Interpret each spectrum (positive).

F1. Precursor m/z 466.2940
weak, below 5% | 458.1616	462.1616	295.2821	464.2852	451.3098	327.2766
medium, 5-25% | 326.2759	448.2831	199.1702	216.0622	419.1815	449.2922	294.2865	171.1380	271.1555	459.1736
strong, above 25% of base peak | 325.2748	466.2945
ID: Lipid: LPE 17:1 (C22H44NO7P, [M+H]+). Retention time: 341 s.
Peak formulas, by exact mass: 466.2945: C22H45NO7P+ (precursor) | 448.2831: C22H43NO6P+ | 325.2748: C20H37O3+ | 216.0622: C5H15NO6P+ | 171.1380: C10H19O2+

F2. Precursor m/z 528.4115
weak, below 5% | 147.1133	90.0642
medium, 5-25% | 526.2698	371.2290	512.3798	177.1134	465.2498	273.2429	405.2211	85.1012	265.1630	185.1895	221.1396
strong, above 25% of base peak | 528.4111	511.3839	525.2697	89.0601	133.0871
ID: Composition C26H58NO9+; not identified further. Retention time: 353 s.
Peak formulas, by exact mass: 528.4111: C26H58NO9+ (precursor) | 512.3798: C25H54NO9+ | 511.3839: C26H55O9+ | 371.2290: C16H35O9+ | 273.2429: C16H33O3+ | 265.1630: C12H25O6+ | 185.1895: C12H25O+ | 177.1134: C11H15NO+• | 89.0601: C4H9O2+ | 85.1012: C6H13+

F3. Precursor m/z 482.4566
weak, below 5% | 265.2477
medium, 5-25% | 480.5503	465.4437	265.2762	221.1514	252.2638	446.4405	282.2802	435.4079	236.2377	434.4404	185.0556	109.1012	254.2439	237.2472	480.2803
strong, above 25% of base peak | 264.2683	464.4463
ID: ceramide; Cer 18:1;O2/12:0; C30H59NO3; [M+H]+. Retention time: 527 s.
Peak formulas, by exact mass: 464.4463: C30H58NO2+ | 282.2802: C18H36NO+ | 264.2683: C18H34N+ | 236.2377: C16H30N+ | 109.1012: C8H13+

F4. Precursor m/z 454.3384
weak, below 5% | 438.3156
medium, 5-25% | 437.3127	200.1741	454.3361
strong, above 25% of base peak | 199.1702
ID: No annotation. Retention time: 335 s.

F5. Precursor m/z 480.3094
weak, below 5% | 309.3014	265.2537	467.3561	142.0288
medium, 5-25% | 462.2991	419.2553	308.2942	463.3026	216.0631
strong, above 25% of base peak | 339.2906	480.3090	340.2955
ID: [M+H]+ of LPE 18:1, C23H46NO7P (rule-based lipid annotation). Retention time: 355 s.
Peak formulas, by exact mass: 480.3090: C23H47NO7P+ (precursor) | 462.2991: C23H45NO6P+ | 419.2553: C21H40O6P+ | 339.2906: C21H39O3+ | 308.2942: C20H38NO+ | 216.0631: C5H15NO6P+

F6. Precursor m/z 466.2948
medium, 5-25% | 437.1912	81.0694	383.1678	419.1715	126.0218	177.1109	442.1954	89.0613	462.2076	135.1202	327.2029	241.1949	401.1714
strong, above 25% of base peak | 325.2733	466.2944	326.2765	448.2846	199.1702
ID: lysophosphatidylethanolamine; LPE 17:1; C22H44NO7P; [M+H]+. The chain is known only by its carbons and double bonds. Retention time: 340 s.
Peak formulas, by exact mass: 466.2944: C22H45NO7P+ (precursor) | 325.2733: C20H37O3+ | 241.1949: C18H25+ | 177.1109: C8H17O4+ | 81.0694: C6H9+

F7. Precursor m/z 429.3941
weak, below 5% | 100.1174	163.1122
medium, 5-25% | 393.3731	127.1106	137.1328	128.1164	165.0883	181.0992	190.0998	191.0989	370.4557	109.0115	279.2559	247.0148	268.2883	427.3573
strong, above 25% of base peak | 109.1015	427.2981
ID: Composition C26H53O4+; not identified further. Retention time: 504 s.
Peak formulas, by exact mass: 393.3731: C26H49O2+ | 163.1122: C11H15O+ | 137.1328: C10H17+ | 127.1106: C8H15O+ | 109.1015: C8H13+

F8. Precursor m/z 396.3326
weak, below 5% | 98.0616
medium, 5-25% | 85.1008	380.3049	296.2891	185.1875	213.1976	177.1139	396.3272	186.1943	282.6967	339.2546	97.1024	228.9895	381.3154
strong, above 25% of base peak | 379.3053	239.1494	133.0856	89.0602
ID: Likely formula C20H42O6 ([M+NH4]+, ion C20H46NO6+). Retention time: 354 s.
Peak formulas, by exact mass: 396.3272: C20H46NO6+ (precursor) | 379.3053: C20H43O6+ | 239.1494: C10H23O6+ | 89.0602: C4H9O2+ | 85.1008: C6H13+
Possible structures for C20H42O6 [M+NH4]+ (probability): 2-[2-[2-[2-(2-decoxyethoxy)ethoxy]ethoxy]ethoxy]ethanol, CCCCCCCCCCOCCOCCOCCOCCOCCO 0.35 | CC(C)CCCCCCCOCCOCCOCCOCCOCCO 0.11 | CCCCCCC(C)CCOCCOCCOCCOCCOCCO 0.05 | CCCCC(C)CCCCOCCOCCOCCOCCOCCO 0.05 | CCCCCCCC(C)COCCOCCOCCOCCOCCO 0.05 | not listed 0.39

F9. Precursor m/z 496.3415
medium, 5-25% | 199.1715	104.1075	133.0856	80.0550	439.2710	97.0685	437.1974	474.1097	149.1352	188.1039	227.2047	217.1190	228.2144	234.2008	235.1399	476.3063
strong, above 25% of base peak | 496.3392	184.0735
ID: LPC 16:0, C24H50NO7P, [M+H]+; lysophosphatidylcholine by its class-specific fragments. Retention time: 348 s.
Peak formulas, by exact mass: 496.3392: C24H51NO7P+ (precursor) | 184.0735: C5H15NO4P+ | 104.1075: C5H14NO+

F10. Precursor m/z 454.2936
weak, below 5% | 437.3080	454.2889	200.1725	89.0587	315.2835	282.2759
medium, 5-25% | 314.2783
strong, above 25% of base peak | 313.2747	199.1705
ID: [M+H]+ of LPE 16:0, C21H44NO7P (rule-based lipid annotation). Retention time: 339 s.
Peak formulas, by exact mass: 454.2889: C21H45NO7P+ (precursor) | 313.2747: C19H37O3+

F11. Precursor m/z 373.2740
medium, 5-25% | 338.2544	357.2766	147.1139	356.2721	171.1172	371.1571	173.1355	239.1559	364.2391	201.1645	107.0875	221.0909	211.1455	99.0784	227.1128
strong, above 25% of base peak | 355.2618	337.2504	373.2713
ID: Composition C24H37O3+; not identified further. Retention time: 322 s.
Peak formulas, by exact mass: 373.2713: C24H37O3+ (precursor) | 356.2721: C24H36O2+• | 355.2618: C24H35O2+ | 337.2504: C24H33O+ | 201.1645: C15H21+ | 171.1172: C13H15+

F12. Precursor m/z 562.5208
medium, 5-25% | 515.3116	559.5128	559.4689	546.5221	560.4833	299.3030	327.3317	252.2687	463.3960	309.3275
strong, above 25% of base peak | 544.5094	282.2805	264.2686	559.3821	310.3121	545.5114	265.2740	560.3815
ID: Cer 18:1;O2/18:2, C36H67NO3, [M+H]+; ceramide by its class-specific fragments. Double-bond positions are not determined. Retention time: 568 s.
Peak formulas, by exact mass: 544.5094: C36H66NO2+ | 264.2686: C18H34N+ | 252.2687: C17H34N+

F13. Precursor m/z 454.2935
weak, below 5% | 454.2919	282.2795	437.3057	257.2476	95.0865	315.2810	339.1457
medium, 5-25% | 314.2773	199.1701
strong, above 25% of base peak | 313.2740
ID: lysophosphatidylethanolamine; LPE 16:0; C21H44NO7P; [M+H]+. Retention time: 340 s.
Peak formulas, by exact mass: 454.2919: C21H45NO7P+ (precursor) | 313.2740: C19H37O3+ | 199.1701: C12H23O2+

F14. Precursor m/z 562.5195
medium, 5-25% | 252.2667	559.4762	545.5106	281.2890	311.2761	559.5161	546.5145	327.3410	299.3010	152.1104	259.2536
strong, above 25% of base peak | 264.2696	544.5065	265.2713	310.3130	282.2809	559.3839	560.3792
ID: Level 3: Cer 18:1;O2/18:2 | C36H67NO3 | [M+H]+. Double-bond positions are not determined. Retention time: 571 s.
Peak formulas, by exact mass: 544.5065: C36H66NO2+ | 264.2696: C18H34N+ | 252.2667: C17H34N+

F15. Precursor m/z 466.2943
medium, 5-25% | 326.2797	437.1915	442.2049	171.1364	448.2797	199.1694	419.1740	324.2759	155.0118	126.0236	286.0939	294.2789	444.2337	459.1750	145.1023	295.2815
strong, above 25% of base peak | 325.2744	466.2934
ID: Level 3: LPE 17:1 | C22H44NO7P | [M+H]+. Retention time: 342 s.
Peak formulas, by exact mass: 448.2797: C22H43NO6P+ | 325.2744: C20H37O3+ | 294.2789: C19H36NO+ | 199.1694: C12H23O2+

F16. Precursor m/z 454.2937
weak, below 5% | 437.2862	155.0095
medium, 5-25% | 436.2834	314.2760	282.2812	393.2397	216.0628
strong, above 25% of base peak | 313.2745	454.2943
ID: Level 3: LPE 16:0 | C21H44NO7P | [M+H]+. Retention time: 345 s.
Peak formulas, by exact mass: 454.2943: C21H45NO7P+ (precursor) | 436.2834: C21H43NO6P+ | 393.2397: C19H38O6P+ | 313.2745: C19H37O3+ | 216.0628: C5H15NO6P+

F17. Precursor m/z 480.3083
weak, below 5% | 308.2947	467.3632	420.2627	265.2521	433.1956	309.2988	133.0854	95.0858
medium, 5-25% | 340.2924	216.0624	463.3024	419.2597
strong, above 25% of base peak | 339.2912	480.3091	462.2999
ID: lysophosphatidylethanolamine; LPE 18:1; C23H46NO7P; [M+H]+. Retention time: 356 s.
Peak formulas, by exact mass: 480.3091: C23H47NO7P+ (precursor) | 462.2999: C23H45NO6P+ | 308.2947: C20H38NO+ | 216.0624: C5H15NO6P+

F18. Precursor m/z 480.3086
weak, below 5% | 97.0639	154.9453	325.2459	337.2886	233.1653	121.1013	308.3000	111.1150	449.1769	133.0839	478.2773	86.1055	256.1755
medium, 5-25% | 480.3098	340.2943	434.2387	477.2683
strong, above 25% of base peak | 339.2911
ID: lysophosphatidylethanolamine; LPE 18:1; C23H46NO7P; [M+H]+. Retention time: 348 s.
Peak formulas, by exact mass: 480.3098: C23H47NO7P+ (precursor) | 97.0639: C6H9O+

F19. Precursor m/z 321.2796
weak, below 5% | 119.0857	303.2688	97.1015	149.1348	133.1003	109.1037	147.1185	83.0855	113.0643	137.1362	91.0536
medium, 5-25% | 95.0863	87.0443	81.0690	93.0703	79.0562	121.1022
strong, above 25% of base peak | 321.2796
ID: Composition C21H37O2+; not identified further. Retention time: 406 s.
Peak formulas, by exact mass: 321.2796: C21H37O2+ (precursor) | 303.2688: C21H35O+ | 119.0857: C9H11+ | 97.1015: C7H13+ | 95.0863: C7H11+ | 93.0703: C7H9+ | 91.0536: C7H7+ | 87.0443: C4H7O2+ | 83.0855: C6H11+ | 81.0690: C6H9+

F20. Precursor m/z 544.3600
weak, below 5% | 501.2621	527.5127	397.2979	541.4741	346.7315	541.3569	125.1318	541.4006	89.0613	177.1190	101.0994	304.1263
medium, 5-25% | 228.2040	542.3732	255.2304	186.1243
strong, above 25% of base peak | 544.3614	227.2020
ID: Unknown. Retention time: 524 s.

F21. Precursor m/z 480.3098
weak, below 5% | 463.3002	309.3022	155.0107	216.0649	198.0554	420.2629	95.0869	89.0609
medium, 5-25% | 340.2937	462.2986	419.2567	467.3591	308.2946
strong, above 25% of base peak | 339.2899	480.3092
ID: [M+H]+ of LPE 18:1, C23H46NO7P (rule-based lipid annotation). Retention time: 354 s.
Peak formulas, by exact mass: 480.3092: C23H47NO7P+ (precursor) | 462.2986: C23H45NO6P+ | 419.2567: C21H40O6P+ | 339.2899: C21H39O3+ | 308.2946: C20H38NO+

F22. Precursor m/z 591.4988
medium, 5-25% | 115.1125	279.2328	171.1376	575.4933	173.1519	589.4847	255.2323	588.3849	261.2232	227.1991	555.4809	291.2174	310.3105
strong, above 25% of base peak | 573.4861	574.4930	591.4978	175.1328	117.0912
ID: Best ion formula, uncertain: C37H67O5+. Retention time: 526 s.
Peak formulas, by exact mass: 591.4978: C37H67O5+ (precursor) | 574.4930: C37H66O4+• | 573.4861: C37H65O4+ | 291.2174: C15H31O5+ | 279.2328: C18H31O2+ | 255.2323: C16H31O2+ | 227.1991: C14H27O2+ | 175.1328: C9H19O3+ | 171.1376: C10H19O2+ | 117.0912: C6H13O2+ | 115.1125: C7H15O+

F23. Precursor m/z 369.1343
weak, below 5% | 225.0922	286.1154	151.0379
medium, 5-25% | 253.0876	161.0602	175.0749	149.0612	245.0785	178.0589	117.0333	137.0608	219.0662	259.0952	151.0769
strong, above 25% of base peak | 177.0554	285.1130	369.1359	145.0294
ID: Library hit: curcumin; C21H20O6; [M+H]+; COc1cc(C=CC(=O)CC(=O)C=Cc2ccc(O)c(OC)c2)ccc1O. The spectrum does not separate it from COc1cc(C=CC(=O)C=C(O)C=Cc2ccc(O)c(OC)c2)ccc1O. Retention time: 304 s.
Peak formulas, by exact mass: 369.1359: C21H21O6+ (precursor) | 285.1130: C17H17O4+ | 259.0952: C15H15O4+ | 177.0554: C10H9O3+ | 175.0749: C11H11O2+ | 161.0602: C10H9O2+ | 151.0379: C8H7O3+ | 117.0333: C8H5O+

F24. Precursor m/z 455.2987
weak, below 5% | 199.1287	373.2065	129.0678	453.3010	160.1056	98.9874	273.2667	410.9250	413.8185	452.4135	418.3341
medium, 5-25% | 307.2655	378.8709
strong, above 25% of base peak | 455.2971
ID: Unknown. Retention time: 449 s.

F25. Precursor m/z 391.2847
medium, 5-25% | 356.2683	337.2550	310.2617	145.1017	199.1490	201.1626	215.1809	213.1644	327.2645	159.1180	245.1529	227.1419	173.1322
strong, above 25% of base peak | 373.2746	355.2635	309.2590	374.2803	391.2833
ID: C24H38O4, [M+H]+: 12-Ketolithocholic acid or an isomer (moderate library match). CC(CCC(=O)O)C1CCC2C3CCC4CC(O)CCC4(C)C3CC(=O)C12C. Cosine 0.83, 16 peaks. Retention time: 303 s.
Peak formulas, by exact mass: 391.2833: C24H39O4+ (precursor) | 373.2746: C24H37O3+ | 355.2635: C24H35O2+ | 245.1529: C16H21O2+ | 213.1644: C16H21+ | 201.1626: C15H21+ | 145.1017: C11H13+

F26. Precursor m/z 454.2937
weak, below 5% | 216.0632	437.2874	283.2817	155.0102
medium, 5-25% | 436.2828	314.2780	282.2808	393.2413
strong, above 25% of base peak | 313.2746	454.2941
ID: LPE 16:0, C21H44NO7P, [M+H]+; lysophosphatidylethanolamine by its class-specific fragments. Branching and the place of the chain on the backbone are not determined. Retention time: 346 s.
Peak formulas, by exact mass: 454.2941: C21H45NO7P+ (precursor) | 436.2828: C21H43NO6P+ | 393.2413: C19H38O6P+ | 313.2746: C19H37O3+ | 216.0632: C5H15NO6P+

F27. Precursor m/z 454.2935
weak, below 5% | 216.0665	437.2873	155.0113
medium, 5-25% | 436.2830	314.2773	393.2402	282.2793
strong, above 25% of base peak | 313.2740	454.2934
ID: LPE 16:0, C21H44NO7P, [M+H]+; lysophosphatidylethanolamine by its class-specific fragments. Branching and the place of the chain on the backbone are not determined. Retention time: 347 s.
Peak formulas, by exact mass: 454.2934: C21H45NO7P+ (precursor) | 436.2830: C21H43NO6P+ | 393.2402: C19H38O6P+ | 313.2740: C19H37O3+ | 282.2793: C18H36NO+

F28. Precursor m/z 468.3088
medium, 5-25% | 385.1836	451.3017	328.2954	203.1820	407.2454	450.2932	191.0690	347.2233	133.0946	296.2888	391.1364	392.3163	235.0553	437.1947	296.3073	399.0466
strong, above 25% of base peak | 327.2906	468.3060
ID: lysophosphatidylethanolamine; LPE 17:0; C22H46NO7P; [M+H]+. Branching and the place of the chain on the backbone are not determined. Retention time: 364 s.
Peak formulas, by exact mass: 468.3060: C22H47NO7P+ (precursor) | 327.2906: C20H39O3+ | 191.0690: C11H11O3+

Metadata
Sample origin: Homo sapiens
Instrument: maXis impact HD
Preparation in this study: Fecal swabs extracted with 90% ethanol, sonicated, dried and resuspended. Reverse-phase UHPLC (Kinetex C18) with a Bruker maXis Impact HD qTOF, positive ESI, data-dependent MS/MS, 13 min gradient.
Extract: 90% ethanol-water
Method: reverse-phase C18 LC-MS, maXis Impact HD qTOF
Material: stool (fecal swab)
Study: American Gut Phase 1 - Metabolomics
Keywords: human, stool, fecal, metabolome
